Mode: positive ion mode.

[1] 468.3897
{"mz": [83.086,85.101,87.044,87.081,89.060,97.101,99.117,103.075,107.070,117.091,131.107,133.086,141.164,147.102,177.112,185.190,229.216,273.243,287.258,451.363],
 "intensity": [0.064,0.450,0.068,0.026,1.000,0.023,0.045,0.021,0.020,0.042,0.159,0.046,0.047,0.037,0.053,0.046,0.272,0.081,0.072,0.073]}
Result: Likely formula C24H50O7 ([M+NH4]+, ion C24H54NO7+). Likely class: Organooxygen compounds. (p = 0.99). RT 649 s.
Assigned peaks: m/z 451.363 C24H51O7+ (loss of NH3); m/z 229.216 C14H29O2+; m/z 185.190 C12H25O+; m/z 141.164 C10H21+; m/z 131.107 C7H15O2+; m/z 117.091 C6H13O2+; m/z 99.117 C7H15+; m/z 87.044 C4H7O2+; m/z 85.101 C6H13+; m/z 83.086 C6H11+

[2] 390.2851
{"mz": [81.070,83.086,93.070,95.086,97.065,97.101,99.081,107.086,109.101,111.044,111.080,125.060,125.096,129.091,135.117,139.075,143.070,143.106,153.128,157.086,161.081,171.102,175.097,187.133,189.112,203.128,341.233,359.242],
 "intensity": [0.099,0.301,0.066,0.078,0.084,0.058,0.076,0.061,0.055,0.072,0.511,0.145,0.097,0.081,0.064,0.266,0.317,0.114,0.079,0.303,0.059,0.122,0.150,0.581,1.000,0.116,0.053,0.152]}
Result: Composition C20H40NO6+; not identified further. (p = 0.98). RT 648 s.
Assigned peaks: m/z 359.242 C19H35O6+ (loss of CH5N); m/z 341.233 C19H33O5+ (loss of CH7NO); m/z 203.128 C10H19O4+; m/z 189.112 C9H17O4+; m/z 187.133 C10H19O3+; m/z 175.097 C8H15O4+; m/z 171.102 C9H15O3+; m/z 161.081 C7H13O4+; m/z 157.086 C8H13O3+; m/z 153.128 C10H17O+; m/z 143.106 C8H15O2+; m/z 143.070 C7H11O3+; m/z 139.075 C8H11O2+; m/z 135.117 C10H15+; m/z 129.091 C7H13O2+; m/z 125.096 C8H13O+; m/z 125.060 C7H9O2+; m/z 111.080 C7H11O+; m/z 111.044 C6H7O2+; m/z 109.101 C8H13+; m/z 107.086 C8H11+; m/z 99.081 C6H11O+; m/z 97.101 C7H13+; m/z 97.065 C6H9O+; m/z 95.086 C7H11+; m/z 93.070 C7H9+; m/z 83.086 C6H11+; m/z 81.070 C6H9+

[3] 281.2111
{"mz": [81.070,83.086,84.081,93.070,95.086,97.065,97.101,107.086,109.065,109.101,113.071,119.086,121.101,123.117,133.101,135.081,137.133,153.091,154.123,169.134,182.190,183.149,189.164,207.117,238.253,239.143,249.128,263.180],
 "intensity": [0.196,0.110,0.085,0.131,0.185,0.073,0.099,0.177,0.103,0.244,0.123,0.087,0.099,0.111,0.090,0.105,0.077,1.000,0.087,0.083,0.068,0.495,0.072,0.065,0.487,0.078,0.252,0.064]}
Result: Composition C17H29O3+; not identified further. (p = 0.95). RT 649 s.
Assigned peaks: m/z 189.164 C14H21+ (loss of C3H8O3); m/z 153.091 C9H13O2+; m/z 137.133 C10H17+; m/z 135.081 C9H11O+; m/z 133.101 C10H13+; m/z 123.117 C9H15+; m/z 121.101 C9H13+; m/z 119.086 C9H11+; m/z 109.101 C8H13+; m/z 109.065 C7H9O+; m/z 107.086 C8H11+; m/z 97.101 C7H13+; m/z 97.065 C6H9O+; m/z 95.086 C7H11+; m/z 93.070 C7H9+; m/z 83.086 C6H11+; m/z 81.070 C6H9+

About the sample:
Source given for the study: environmental samples
Instrument: Q Exactive
Run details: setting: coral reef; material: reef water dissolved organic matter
Study: Moorea2021 Diel PearlJam Recharge
Tags: Coral reefs, DOM
